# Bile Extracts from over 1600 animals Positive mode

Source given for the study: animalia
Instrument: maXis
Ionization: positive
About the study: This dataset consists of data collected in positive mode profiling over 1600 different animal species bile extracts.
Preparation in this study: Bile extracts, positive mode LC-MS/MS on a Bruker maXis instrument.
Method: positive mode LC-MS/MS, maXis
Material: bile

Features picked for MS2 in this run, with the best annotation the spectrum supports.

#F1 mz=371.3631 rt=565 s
95.0859 ... 45.1 C7H11+, 97.1033 ... 9.9, 107.0856 ... 24.2 C8H11+, 109.1001 ... 100.0 C8H13+, 121.1002 ... 23.8 C9H13+, 123.1152 ... 34.3 C9H15+, 135.1147 ... 64.4, 136.1177 ... 14.5, 137.1314 ... 17.1 C10H17+, 149.1326 ... 74.7 C11H17+, 151.1510 ... 11.5, 163.1457 ... 32.8, 177.1645 ... 34.3 C13H21+, 178.1744 ... 10.7, 189.1589 ... 20.2, 191.1729 ... 13.7, 193.1953 ... 13.0 C14H25+, 203.1783 ... 45.0 C15H23+, 205.1925 ... 15.7, 217.1922 ... 24.3, 261.2589 ... 12.0 C19H33+, 275.2711 ... 15.8 C20H35+ (loss of C7H12)
ID: Composition C27H47+; not identified further. Estimated probability 1.00.

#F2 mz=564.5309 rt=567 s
252.2659 ... 12.2 C17H34N+, 264.2659 ... 100.0 C18H34N+, 265.2704 ... 20.1, 282.2763 ... 17.6 C18H36NO+
ID: Head-group and chain ions give ceramide: Cer 18:1;O2/18:1, C36H69NO3, [M+H]+.

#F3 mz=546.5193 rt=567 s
165.0870 ... 6.6, 252.2645 ... 13.2, 264.2662 ... 100.0 C18H34N+, 265.2692 ... 22.3, 282.2773 ... 23.4 C18H36NO+, 293.2829 ... 5.5 C20H37O+, 305.1284 ... 4.5
ID: Lipid: Cer 18:1;O2/18:1 (C36H69NO3, [M+H-H2O]+).

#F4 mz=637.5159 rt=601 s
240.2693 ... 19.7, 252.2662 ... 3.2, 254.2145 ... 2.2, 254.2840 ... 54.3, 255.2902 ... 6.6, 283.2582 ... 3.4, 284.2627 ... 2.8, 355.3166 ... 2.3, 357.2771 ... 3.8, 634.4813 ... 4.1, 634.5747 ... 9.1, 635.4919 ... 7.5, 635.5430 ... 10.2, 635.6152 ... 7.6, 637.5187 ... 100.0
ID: Unassigned.

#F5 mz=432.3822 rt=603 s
120.0435 ... 2.2 C7H6NO+, 138.0917 ... 22.1 C8H12NO+, 139.0914 ... 2.8, 153.0840 ... 2.2, 166.0854 ... 52.1 C9H12NO2+, 167.0876 ... 7.9, 177.0943 ... 2.2, 430.4414 ... 3.7, 432.3792 ... 100.0 C28H50NO2+ (precursor)
ID: Composition C28H50NO2+; not identified further. Estimated probability 0.95.

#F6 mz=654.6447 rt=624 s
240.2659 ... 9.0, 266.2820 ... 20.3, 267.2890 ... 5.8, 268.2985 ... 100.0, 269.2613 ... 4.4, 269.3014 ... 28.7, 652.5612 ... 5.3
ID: No annotation.

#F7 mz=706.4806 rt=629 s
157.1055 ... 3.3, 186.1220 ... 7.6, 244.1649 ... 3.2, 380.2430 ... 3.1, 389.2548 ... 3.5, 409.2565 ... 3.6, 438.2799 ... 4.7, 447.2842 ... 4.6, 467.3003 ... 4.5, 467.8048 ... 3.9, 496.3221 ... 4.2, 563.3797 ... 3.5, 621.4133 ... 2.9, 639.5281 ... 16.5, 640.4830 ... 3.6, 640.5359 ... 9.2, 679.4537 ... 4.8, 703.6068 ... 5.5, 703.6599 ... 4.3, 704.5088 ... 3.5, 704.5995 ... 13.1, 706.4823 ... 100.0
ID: Unassigned.

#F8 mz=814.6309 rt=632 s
114.1276 ... 4.1 C7H16N+, 146.9813 ... 50.6, 184.0731 ... 81.0 C5H15NO4P+, 185.0741 ... 9.1, 212.1044 ... 100.0 C7H19NO4P+, 213.1085 ... 9.3, 599.4748 ... 6.1, 599.5042 ... 6.4, 600.5009 ... 4.3, 605.5510 ... 7.5 C39H73O4+, 606.5574 ... 4.4 C35H77NO4P+, 627.5195 ... 13.0, 628.5315 ... 8.1, 751.5126 ... 6.9, 752.5287 ... 5.1, 810.5928 ... 14.4, 811.6014 ... 16.5, 812.5892 ... 8.9, 814.6369 ... 5.0 C46H89NO8P+ (precursor)
ID: Lipid PC 38:2 (C46H88NO8P, [M+H]+); chains and positions are not fixed. Estimated probability 0.90.
